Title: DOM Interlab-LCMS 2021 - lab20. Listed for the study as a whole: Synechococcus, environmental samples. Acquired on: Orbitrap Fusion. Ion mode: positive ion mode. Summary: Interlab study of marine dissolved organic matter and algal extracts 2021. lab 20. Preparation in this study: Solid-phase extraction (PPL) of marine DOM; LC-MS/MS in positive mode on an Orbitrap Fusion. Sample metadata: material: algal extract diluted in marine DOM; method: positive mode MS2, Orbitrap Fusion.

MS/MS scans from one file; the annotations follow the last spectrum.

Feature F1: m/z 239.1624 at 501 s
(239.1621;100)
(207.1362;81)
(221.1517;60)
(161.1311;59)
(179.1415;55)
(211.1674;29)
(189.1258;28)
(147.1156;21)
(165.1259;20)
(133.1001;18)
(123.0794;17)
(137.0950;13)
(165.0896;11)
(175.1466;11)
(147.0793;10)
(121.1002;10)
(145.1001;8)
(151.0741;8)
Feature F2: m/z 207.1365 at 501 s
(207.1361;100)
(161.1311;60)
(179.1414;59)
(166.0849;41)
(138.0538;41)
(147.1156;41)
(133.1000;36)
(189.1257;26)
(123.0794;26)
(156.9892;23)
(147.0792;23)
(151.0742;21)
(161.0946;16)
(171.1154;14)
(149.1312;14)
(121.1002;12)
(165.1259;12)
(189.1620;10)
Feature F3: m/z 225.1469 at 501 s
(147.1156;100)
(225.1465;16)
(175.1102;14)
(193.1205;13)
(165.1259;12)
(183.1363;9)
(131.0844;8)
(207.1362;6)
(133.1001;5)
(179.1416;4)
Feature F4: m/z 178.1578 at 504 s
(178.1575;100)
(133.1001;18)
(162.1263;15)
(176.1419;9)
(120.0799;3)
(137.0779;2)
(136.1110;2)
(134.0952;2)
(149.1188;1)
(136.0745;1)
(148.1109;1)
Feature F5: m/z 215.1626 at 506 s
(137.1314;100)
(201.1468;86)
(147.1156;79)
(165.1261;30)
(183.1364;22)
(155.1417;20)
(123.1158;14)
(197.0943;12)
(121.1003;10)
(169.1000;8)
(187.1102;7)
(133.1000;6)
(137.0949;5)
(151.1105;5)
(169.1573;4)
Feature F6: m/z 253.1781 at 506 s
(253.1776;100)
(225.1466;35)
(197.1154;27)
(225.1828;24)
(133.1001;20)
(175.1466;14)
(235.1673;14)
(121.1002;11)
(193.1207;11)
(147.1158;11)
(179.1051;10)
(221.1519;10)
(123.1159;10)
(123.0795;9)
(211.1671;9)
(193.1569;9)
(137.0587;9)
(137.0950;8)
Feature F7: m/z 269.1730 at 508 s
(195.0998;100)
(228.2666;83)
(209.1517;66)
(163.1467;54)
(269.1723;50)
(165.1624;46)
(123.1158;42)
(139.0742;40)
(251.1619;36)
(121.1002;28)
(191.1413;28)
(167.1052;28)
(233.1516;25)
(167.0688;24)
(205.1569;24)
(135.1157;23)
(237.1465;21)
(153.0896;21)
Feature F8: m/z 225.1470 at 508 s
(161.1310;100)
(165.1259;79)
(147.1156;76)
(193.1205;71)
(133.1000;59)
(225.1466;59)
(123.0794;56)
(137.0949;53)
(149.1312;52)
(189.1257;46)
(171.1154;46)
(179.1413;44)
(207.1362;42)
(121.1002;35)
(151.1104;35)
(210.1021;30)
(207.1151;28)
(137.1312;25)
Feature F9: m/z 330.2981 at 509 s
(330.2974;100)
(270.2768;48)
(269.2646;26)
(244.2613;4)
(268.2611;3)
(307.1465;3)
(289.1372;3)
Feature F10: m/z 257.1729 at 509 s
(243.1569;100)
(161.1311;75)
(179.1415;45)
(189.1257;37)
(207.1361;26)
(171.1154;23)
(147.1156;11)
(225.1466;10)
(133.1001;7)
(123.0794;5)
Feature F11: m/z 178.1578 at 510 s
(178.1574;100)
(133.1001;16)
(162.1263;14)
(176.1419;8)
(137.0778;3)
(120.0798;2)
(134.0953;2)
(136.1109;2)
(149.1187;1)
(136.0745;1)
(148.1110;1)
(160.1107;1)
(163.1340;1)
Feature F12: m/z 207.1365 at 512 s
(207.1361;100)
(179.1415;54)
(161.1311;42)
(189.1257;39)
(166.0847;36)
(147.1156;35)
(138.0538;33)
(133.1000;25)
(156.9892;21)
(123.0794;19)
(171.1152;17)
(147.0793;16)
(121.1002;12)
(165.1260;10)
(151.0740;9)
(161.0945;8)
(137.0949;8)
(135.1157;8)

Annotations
F1 (239.1624): The ion is C14H23O3+. Estimated probability 1.00.
Fragment ions: 121.1002: C9H13+ | 123.0794: C8H11O+ | 133.1001: C10H13+ | 137.0950: C9H13O+ | 145.1001: C11H13+ (loss of C3H10O3) | 147.1156: C11H15+ (loss of C3H8O3) | 151.0741: C9H11O2+ (loss of C5H12O) | 161.1311: C12H17+ (loss of C2H6O3) | 165.0896: C10H13O2+ (loss of C4H10O) | 165.1259: C11H17O+ (loss of C3H6O2) | 175.1466: C13H19+ (loss of CH2O2 + H2O) | 179.1415: C12H19O+ (loss of C2H4O2) | 189.1258: C13H17O+ (loss of CH6O2) | 207.1362: C13H19O2+ (loss of CH4O) | 211.1674: C13H23O2+ (loss of CO) | 221.1517: C14H21O2+ (loss of H2O) | 239.1621: precursor
F2 (207.1365): The ion is C13H19O2+. Estimated probability 1.00.
Fragment ions: 121.1002: C9H13+ (loss of C4H6O2) | 123.0794: C8H11O+ (loss of C5H8O) | 133.1000: C10H13+ (loss of C3H6O2) | 147.0792: C10H11O+ (loss of C3H8O) | 147.1156: C11H15+ (loss of C2H4O2) | 149.1312: C11H17+ (loss of C2H2O2) | 151.0742: C9H11O2+ (loss of C4H8) | 161.0946: C11H13O+ (loss of C2H6O) | 161.1311: C12H17+ (loss of CH2O2) | 165.1259: C11H17O+ (loss of C2H2O) | 171.1154: C13H15+ (loss of 2 H2O) | 179.1414: C12H19O+ (loss of CO) | 189.1257: C13H17O+ (loss of H2O) | 207.1361: precursor
F3 (225.1469): The ion is C13H21O3+. Estimated probability 1.00.
Fragment ions: 131.0844: C10H11+ (loss of C3H10O3) | 133.1001: C10H13+ (loss of C3H8O3) | 147.1156: C11H15+ (loss of C2H6O3) | 165.1259: C11H17O+ (loss of C2H4O2) | 175.1102: C12H15O+ (loss of CH6O2) | 179.1416: C12H19O+ (loss of CH2O2) | 183.1363: C11H19O2+ (loss of C2H2O) | 193.1205: C12H17O2+ (loss of CH4O) | 207.1362: C13H19O2+ (loss of H2O) | 225.1465: precursor
F4 (178.1578): Ion C12H20N+, likely [M+H]+ of C12H19N; structure open. Class: Benzene and substituted derivatives.
Ranked candidates for C12H19N [M+H]+: 2,6-Diisopropylaniline, CC(C)c1cccc(C(C)C)c1N 0.31 | none of these 0.69
Fragment ions: 120.0799: C8H10N+ (loss of C4H10) | 133.1001: C10H13+ (loss of C2H7N) | 134.0952: C9H12N+ (loss of C3H8) | 136.1110: C9H14N+ (loss of C3H6) | 148.1109: C10H14N+ (loss of C2H6) | 162.1263: C11H16N+ (loss of CH4) | 178.1575: precursor
F5 (215.1626): The ion is C12H23O3+.
Fragment ions: 121.1003: C9H13+ (loss of C3H10O3) | 123.1158: C9H15+ (loss of C3H8O3) | 133.1000: C10H13+ (loss of C2H10O3) | 137.0949: C9H13O+ (loss of C3H10O2) | 137.1314: C10H17+ (loss of C2H6O3) | 147.1156: C11H15+ (loss of CH8O3) | 151.1105: C10H15O+ (loss of C2H8O2) | 155.1417: C10H19O+ (loss of C2H4O2) | 165.1261: C11H17O+ (loss of CH6O2) | 169.1573: C11H21O+ (loss of CH2O2) | 183.1364: C11H19O2+ (loss of CH4O) | 201.1468: C11H21O3+ (loss of CH2)
F6 (253.1781): The ion is C15H25O3+.
Fragment ions: 121.1002: C9H13+ | 123.0795: C8H11O+ | 123.1159: C9H15+ | 133.1001: C10H13+ | 137.0587: C8H9O2+ | 137.0950: C9H13O+ | 147.1158: C11H15+ | 175.1466: C13H19+ (loss of C2H6O3) | 179.1051: C11H15O2+ (loss of C4H10O) | 193.1207: C12H17O2+ (loss of C3H8O) | 193.1569: C13H21O+ (loss of C2H4O2) | 197.1154: C11H17O3+ (loss of C4H8) | 211.1671: C13H23O2+ (loss of C2H2O) | 221.1519: C14H21O2+ (loss of CH4O) | 225.1466: C13H21O3+ (loss of C2H4) | 225.1828: C14H25O2+ (loss of CO) | 235.1673: C15H23O2+ (loss of H2O) | 253.1776: precursor
F7 (269.1730): Ion C15H25O4+, likely [M+H]+ of C15H24O4; structure open. Estimated probability 0.90.
Fragment ions: 121.1002: C9H13+ | 123.1158: C9H15+ | 135.1157: C10H15+ | 139.0742: C8H11O2+ | 153.0896: C9H13O2+ | 163.1467: C12H19+ | 165.1624: C12H21+ | 167.0688: C9H11O3+ | 167.1052: C10H15O2+ | 191.1413: C13H19O+ (loss of C2H6O3) | 195.0998: C11H15O3+ (loss of C4H10O) | 205.1569: C14H21O+ (loss of CH2O2 + H2O) | 209.1517: C13H21O2+ (loss of C2H4O2) | 233.1516: C15H21O2+ (loss of 2 H2O) | 237.1465: C14H21O3+ (loss of CH4O) | 251.1619: C15H23O3+ (loss of H2O) | 269.1723: precursor
F8 (225.1470): The ion is C13H21O3+. Estimated probability 1.00.
Fragment ions: 121.1002: C9H13+ | 123.0794: C8H11O+ | 133.1000: C10H13+ (loss of C3H8O3) | 137.0949: C9H13O+ (loss of C4H8O2) | 137.1312: C10H17+ (loss of C3H4O3) | 147.1156: C11H15+ (loss of C2H6O3) | 149.1312: C11H17+ (loss of C2H4O3) | 151.1104: C10H15O+ (loss of C3H6O2) | 161.1310: C12H17+ (loss of CH2O2 + H2O) | 165.1259: C11H17O+ (loss of C2H4O2) | 171.1154: C13H15+ (loss of 3 H2O) | 179.1413: C12H19O+ (loss of CH2O2) | 189.1257: C13H17O+ (loss of 2 H2O) | 193.1205: C12H17O2+ (loss of CH4O) | 207.1362: C13H19O2+ (loss of H2O) | 225.1466: precursor
F9 (330.2981): The ion is C19H40NO3+. Estimated probability 0.97.
Fragment ions: 244.2613: C15H34NO+ (loss of C4H6O2) | 268.2611: C17H34NO+ (loss of C2H6O2) | 270.2768: C17H36NO+ (loss of C2H4O2) | 330.2974: precursor
F10 (257.1729): The ion is C14H25O4+. Estimated probability 1.00.
Fragment ions: 123.0794: C8H11O+ | 133.1001: C10H13+ | 147.1156: C11H15+ | 161.1311: C12H17+ (loss of C2H8O4) | 171.1154: C13H15+ (loss of CH10O4) | 179.1415: C12H19O+ (loss of C2H6O3) | 189.1257: C13H17O+ (loss of CH8O3) | 207.1361: C13H19O2+ (loss of CH6O2) | 225.1466: C13H21O3+ (loss of CH4O) | 243.1569: C13H23O4+ (loss of CH2)
F11 (178.1578): Ion C12H20N+, likely [M+H]+ of C12H19N; structure open. Class: Benzene and substituted derivatives.
Ranked candidates for C12H19N [M+H]+: 2,6-Diisopropylaniline, CC(C)c1cccc(C(C)C)c1N 0.31 | none of these 0.69
Fragment ions: 120.0798: C8H10N+ (loss of C4H10) | 133.1001: C10H13+ (loss of C2H7N) | 134.0953: C9H12N+ (loss of C3H8) | 136.1109: C9H14N+ (loss of C3H6) | 148.1110: C10H14N+ (loss of C2H6) | 162.1263: C11H16N+ (loss of CH4) | 178.1574: precursor
F12 (207.1365): The ion is C13H19O2+. Estimated probability 1.00.
Fragment ions: 121.1002: C9H13+ (loss of C4H6O2) | 123.0794: C8H11O+ (loss of C5H8O) | 133.1000: C10H13+ (loss of C3H6O2) | 135.1157: C10H15+ (loss of C3H4O2) | 137.0949: C9H13O+ (loss of C4H6O) | 147.0793: C10H11O+ (loss of C3H8O) | 147.1156: C11H15+ (loss of C2H4O2) | 151.0740: C9H11O2+ (loss of C4H8) | 161.0945: C11H13O+ (loss of C2H6O) | 161.1311: C12H17+ (loss of CH2O2) | 165.1260: C11H17O+ (loss of C2H2O) | 171.1152: C13H15+ (loss of 2 H2O) | 179.1415: C12H19O+ (loss of CO) | 189.1257: C13H17O+ (loss of H2O) | 207.1361: precursor
